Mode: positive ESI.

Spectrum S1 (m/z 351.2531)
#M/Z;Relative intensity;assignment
71.0856;427;C5H11+
79.0543;193;C6H7+
81.0699;318;C6H9+
93.0699;365;C7H9+
95.0855;303;C7H11+
99.0805;343;C6H11O+
107.0856;284;C8H11+
109.1012;222;C8H13+
121.1012;277;
135.1168;340;C10H15+
179.1431;999;C12H19O+
277.2160;371;C18H29O2+ (C3H6O2 lost)
319.2267;675;C20H31O3+ (CH4O lost)
351.2530;531;precursor
Identity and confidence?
Composition C21H35O4+; not identified further. Observed at 369 s.

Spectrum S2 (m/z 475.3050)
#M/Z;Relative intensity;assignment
57.0702;244;C4H9+
69.0700;999;C5H9+
81.0700;217;C6H9+
83.0855;411;C6H11+
95.0856;245;C7H11+
107.0856;221;C8H11+
119.0856;204;C9H11+
133.1012;204;C10H13+
139.0390;247;C7H7O3+
147.1169;204;C11H15+
203.1068;341;C13H15O2+
439.2849;259;C28H39O4+ (2 H2O lost)
457.2957;315;C28H41O5+ (H2O lost)
475.3072;293;precursor
What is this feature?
Composition C28H43O6+; not identified further. Observed at 370 s.

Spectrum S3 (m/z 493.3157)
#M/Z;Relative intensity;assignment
69.0700;999;C5H9+
81.0699;490;C6H9+
83.0855;488;C6H11+
95.0855;751;C7H11+
107.0492;465;C7H7O+
107.0855;483;C8H11+
125.0598;539;C7H9O2+
135.0805;632;C9H11O+
147.1168;484;C11H15+
235.0964;859;C13H15O4+
439.2843;440;C28H39O4+ (3 H2O lost)
457.2950;826;C28H41O5+ (2 H2O lost)
475.3065;560;C28H43O6+ (H2O lost)
493.3154;519;precursor
Identity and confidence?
Composition C28H45O7+; not identified further. Observed at 371 s.

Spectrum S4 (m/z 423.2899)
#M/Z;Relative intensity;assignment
57.0702;178;C4H9+
59.0494;955;C3H7O+
69.0700;227;C5H9+
95.0856;172;C7H11+
119.0855;190;C9H11+
123.1168;171;C9H15+
133.1012;687;C10H13+
147.1169;371;C11H15+
217.1951;261;C16H25+
241.1223;321;C16H17O2+
335.2006;184;C23H27O2+ (C5H12O lost)
347.2367;315;C25H31O+ (C3H8O2 lost)
405.2788;245;C28H37O2+ (H2O lost)
423.2902;999;precursor
Identity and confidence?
Composition C28H39O3+; not identified further. Observed at 371 s.

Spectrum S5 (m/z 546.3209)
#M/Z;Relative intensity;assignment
107.0491;709;C7H7O+
107.0855;105;C8H11+
109.1012;121;C8H13+
111.0805;155;C7H11O+
119.0856;131;C9H11+
121.1011;100;
133.1012;102;C10H13+
147.1168;157;C11H15+
171.1168;123;C13H15+
173.1325;134;C13H17+
337.2143;100;
528.3176;125;
529.2973;148;
546.3203;999;precursor
What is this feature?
Composition C34H44NO5+; not identified further. Observed at 375 s.

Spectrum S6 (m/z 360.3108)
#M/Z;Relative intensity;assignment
56.0499;43;C3H6N+
60.0447;999;C2H6NO+
74.0601;99;C3H8NO+
81.0699;55;C6H9+
83.0856;44;C6H11+
95.0856;78;C7H11+
102.0550;309;C4H8NO2+
264.2687;309;C18H34N+ (C2H8O4 lost)
265.2496;66;
282.2791;339;C18H36NO+ (C2H6O3 lost)
300.2896;251;C18H38NO2+ (C2H4O2 lost)
324.2896;81;C20H38NO2+ (2 H2O lost)
342.3002;197;C20H40NO3+ (H2O lost)
360.3104;787;precursor
Annotation?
[M+H]+ of Cer 20:0;O3, C20H41NO4; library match, given at the level the spectrum supports. Observed at 375 s.

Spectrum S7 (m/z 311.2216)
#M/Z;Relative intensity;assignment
67.0544;45;C5H7+
69.0700;39;
71.0856;77;C5H11+
81.0699;61;C6H9+
83.0855;47;C6H11+
86.0601;61;
95.0856;48;C7H11+
97.1012;72;C7H13+
99.0805;60;C6H11O+
125.0962;57;C8H13O+
275.2008;58;C18H27O2+ (2 H2O lost)
293.2112;999;C18H29O3+ (H2O lost)
294.2147;100;
294.2791;105;
Which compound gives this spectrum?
Ion C18H31O4+, likely [M+H]+ of C18H30O4; structure open. Observed at 376 s.

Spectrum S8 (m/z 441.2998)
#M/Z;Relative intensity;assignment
59.0494;372;C3H7O+
69.0700;999;C5H9+
81.0700;507;C6H9+
83.0856;575;C6H11+
95.0856;495;C7H11+
107.0492;491;C7H7O+
107.0856;322;C8H11+
109.1013;403;C8H13+
123.1169;326;C9H15+
131.0857;317;C10H11+
173.0962;368;C12H13O+
173.1326;326;C13H17+
267.1745;900;C19H23O+
423.2950;544;
Annotation?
Composition C28H41O4+; not identified further. Observed at 378 s.

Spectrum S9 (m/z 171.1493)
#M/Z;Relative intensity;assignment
55.0546;42;C4H7+
57.0702;97;C4H9+
72.0445;324;C3H6NO+ (C6H13N lost)
83.0856;100;C6H11+ (C3H8N2O lost)
84.0445;101;C4H6NO+ (C5H13N lost)
89.0710;617;C3H9N2O+ (C6H10 lost)
100.1122;46;C6H14N+ (C3H5NO lost)
107.0856;38;C8H11+ (CH8N2O lost)
109.1013;49;C8H13+ (CH6N2O lost)
125.0600;37;
130.0500;185;
148.9770;60;
153.0909;48;
171.1492;999;precursor
What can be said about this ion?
Ion C9H19N2O+, likely [M+H]+ of C9H18N2O; structure open. Observed at 378 s.
Ranked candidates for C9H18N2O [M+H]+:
- 3-Cyclohexyl-1,1-dimethylurea, CN(C)C(=O)NC1CCCCC1, p=0.14
- none of these, p=0.86

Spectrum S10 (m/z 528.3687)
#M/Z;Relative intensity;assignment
95.0856;103;C7H11+
107.0492;999;C7H7O+
107.0855;99;C8H11+
109.1012;155;C8H13+
119.0856;78;C9H11+
133.0649;147;C9H9O+
135.1169;124;C10H15+
150.0914;80;C9H12NO+
161.1325;79;C12H17+
168.1019;582;C9H14NO2+
194.0813;81;C10H12NO3+
278.1388;91;C15H20NO4+
492.3474;92;C32H46NO3+ (2 H2O lost)
510.3580;177;C32H48NO4+ (H2O lost)
Identity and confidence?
Composition C32H50NO5+; not identified further. Observed at 380 s.

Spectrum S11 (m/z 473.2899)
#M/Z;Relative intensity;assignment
57.0702;159;C4H9+
69.0700;816;C5H9+
81.0700;174;C6H9+
83.0855;306;C6H11+
93.0699;196;C7H9+
95.0855;164;C7H11+
107.0856;260;C8H11+
109.1012;133;C8H13+
119.0856;317;C9H11+
121.1012;210;
135.1169;166;C10H15+
437.2689;179;C28H37O4+ (2 H2O lost)
455.2791;328;C28H39O5+ (H2O lost)
473.2898;999;precursor
What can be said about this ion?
Composition C28H41O6+; not identified further. Observed at 380 s.

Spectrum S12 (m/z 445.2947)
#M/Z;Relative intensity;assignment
69.0700;200;C5H9+
107.0856;109;C8H11+
109.1013;107;C8H13+
119.0856;104;C9H11+
121.1012;141;
147.1168;112;C11H15+
157.1011;187;C12H13+
159.1169;115;C12H15+
253.1951;529;C19H25+
271.2057;999;C19H27O+
272.2090;131;
409.2717;94;
427.2825;194;
445.2946;456;precursor
Identity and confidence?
Composition C27H41O5+; not identified further. Likely class: Steroids and steroid derivatives. Observed at 381 s.

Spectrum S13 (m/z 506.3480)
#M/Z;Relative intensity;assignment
107.0492;972;C7H7O+
119.0856;138;C9H11+
147.1169;128;C11H15+
236.1493;884;C10H22NO5+
255.2104;164;C19H27+
293.1901;234;
309.2212;247;
331.1989;150;
443.2579;419;
470.2690;165;
471.2530;435;
488.2782;999;
489.2810;215;
506.3478;986;precursor
Best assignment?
[M+H]+ of LDGTS 19:5, C29H47NO6 (rule-based lipid annotation). Observed at 381 s.

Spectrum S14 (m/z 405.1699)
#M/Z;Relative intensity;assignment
69.0700;58;C5H9+
107.0491;69;C7H7O+
107.0855;45;C8H11+
203.0703;999;C12H11O3+
203.1059;105;C13H15O2+
204.0736;76;
221.0463;48;
221.0808;200;C12H13O4+
229.0859;159;C14H13O3+
247.0957;50;C14H15O4+
309.1125;38;
319.0971;62;C20H15O4+ (C5H10O lost)
337.1069;206;C20H17O5+ (C5H8 lost)
405.1692;446;precursor
Identity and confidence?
Composition C25H25O5+; not identified further. Observed at 383 s.

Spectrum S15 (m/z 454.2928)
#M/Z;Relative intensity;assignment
57.0702;87;C4H9+
62.0603;207;C2H8NO+
69.0700;104;C5H9+
71.0856;85;C5H11+
95.0856;104;C7H11+
107.0491;117;C7H7O+
109.1013;74;C8H13+
133.1012;74;C10H13+
139.0391;90;C7H7O3+
175.1481;216;C13H19+
203.1067;325;C13H15O2+
282.2789;79;C18H36NO+
313.2737;999;C19H37O3+
314.2772;119;
What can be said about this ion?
Lipid: LPE 16:0 (C21H44NO7P, [M+H]+). Observed at 383 s.

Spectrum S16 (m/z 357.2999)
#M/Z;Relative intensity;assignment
67.0544;407;C5H7+
69.0700;635;C5H9+
81.0699;678;C6H9+
83.0856;687;C6H11+
95.0856;882;C7H11+
97.1012;586;C7H13+
107.0856;361;C8H11+
109.1012;560;C8H13+
121.1012;999;
135.1169;817;C10H15+
149.1325;432;C11H17+
247.2421;863;C18H31+
265.2527;944;C18H33O+ (C3H8O3 lost)
339.2892;885;C21H39O3+ (H2O lost)
Which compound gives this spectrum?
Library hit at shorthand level: MG 18:1 | C21H40O4 | [M+H]+. Observed at 384 s.

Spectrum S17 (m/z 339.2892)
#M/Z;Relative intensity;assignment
55.0546;149;C4H7+
57.0338;140;C3H5O+
57.0702;159;C4H9+
67.0544;173;C5H7+
69.0700;348;C5H9+
71.0856;110;C5H11+
81.0699;279;C6H9+
83.0855;323;C6H11+
95.0856;303;C7H11+
97.1012;217;C7H13+
109.1012;193;C8H13+
121.1012;167;
135.1169;124;C10H15+
339.2894;999;precursor
What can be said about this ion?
Composition C21H39O3+; not identified further. Likely class: Glycerolipids. Observed at 385 s.

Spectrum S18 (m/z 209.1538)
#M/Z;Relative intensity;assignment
67.0544;73;C5H7+
93.0700;69;C7H9+
95.0856;999;C7H11+
112.0394;90;
121.1013;140;
123.0805;982;C8H11O+ (C5H10O lost)
149.0961;70;C10H13O+ (C3H8O lost)
151.0390;122;
154.0499;552;
167.0703;109;
167.1066;83;C10H15O2+ (C3H6 lost)
168.0652;88;
169.0496;108;
209.1535;471;precursor
What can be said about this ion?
Composition C13H21O2+; not identified further. Observed at 386 s.
Ranked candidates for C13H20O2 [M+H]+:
- CC1CC=C2C(C)(C)CC(=O)CC2(C)O1, p=0.14
- none of these, p=0.86

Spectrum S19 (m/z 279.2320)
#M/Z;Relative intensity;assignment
67.0544;676;C5H7+
69.0700;132;C5H9+
81.0699;999;C6H9+
93.0699;230;C7H9+
95.0856;998;C7H11+
107.0856;205;C8H11+
109.1012;472;C8H13+
121.1012;180;
123.1168;278;C9H15+
135.1169;160;C10H15+
137.1326;203;C10H17+
149.0962;114;C10H13O+
261.2215;114;C18H29O+ (H2O lost)
279.2316;530;precursor
Annotation?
Composition C18H31O2+; not identified further. Observed at 388 s.

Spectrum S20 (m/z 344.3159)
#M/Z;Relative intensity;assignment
57.0702;43;C4H9+
60.0447;999;C2H6NO+
81.0700;46;C6H9+
83.0856;44;C6H11+
88.0757;800;C4H10NO+
95.0856;56;C7H11+
252.2688;43;C17H34N+ (C3H8O3 lost)
270.2792;62;C17H36NO+ (C3H6O2 lost)
282.2792;396;C18H36NO+ (C2H6O2 lost)
283.2829;42;
300.2897;458;C18H38NO2+ (C2H4O lost)
301.2931;53;
326.3051;48;C20H40NO2+ (H2O lost)
344.3158;485;precursor
Which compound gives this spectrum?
Ion C20H42NO3+, likely [M+H]+ of C20H41NO3; structure open. Observed at 389 s.
Ranked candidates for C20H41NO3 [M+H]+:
- 4-(hydroxymethyl)-2-methyl-6-tetradecyl-1,3-oxazinan-5-ol, CCCCCCCCCCCCCCC1OC(C)NC(CO)C1O, p=0.39
- none of these, p=0.61

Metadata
Organism or sample type: Alternaria
MS platform: Q Exactive
Extract: ethyl acetate
Method: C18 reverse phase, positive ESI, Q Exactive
Material: fungal culture extract
Time: 3 weeks
Dataset: Chemical and Genetic Fungal Diversity
